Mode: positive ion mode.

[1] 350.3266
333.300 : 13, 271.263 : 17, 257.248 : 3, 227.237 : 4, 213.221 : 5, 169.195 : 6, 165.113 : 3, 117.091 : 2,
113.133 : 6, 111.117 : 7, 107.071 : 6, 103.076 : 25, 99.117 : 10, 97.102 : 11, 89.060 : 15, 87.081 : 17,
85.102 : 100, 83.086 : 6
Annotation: C19H44NO4+; most likely C19H40O4 as [M+NH4]+. No structure assigned. Likely class: Organooxygen compounds. Observed at 7.9 min.
Structure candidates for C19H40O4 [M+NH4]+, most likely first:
2-[2-(2-tridecoxyethoxy)ethoxy]ethanol, CCCCCCCCCCCCCOCCOCCOCCO 0.05
CCCCCCCCCCCCOCC(C)OCCOCCO (in silico) 0.05
not listed 0.90
Fragment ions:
333.300 C19H41O4+ (NH3 lost)
271.263 C17H35O2+ (C2H9NO2 lost)
169.195 C12H25+ (C7H19NO4 lost)
113.133 C8H17+
111.117 C8H15+
107.071 C4H11O3+
103.076 C5H11O2+
99.117 C7H15+
97.102 C7H13+
87.081 C5H11O+
85.102 C6H13+
83.086 C6H11+

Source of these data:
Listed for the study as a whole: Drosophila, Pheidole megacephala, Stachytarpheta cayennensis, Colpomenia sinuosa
Mass spectrometer: Q Exactive
Sample metadata: latitude and longitude as deposited: 21.63 N, 158.04 W; method: C18 reverse phase, positive mode, Q Exactive; material: seawater dissolved organic matter; extract: methanol (100%)
Project: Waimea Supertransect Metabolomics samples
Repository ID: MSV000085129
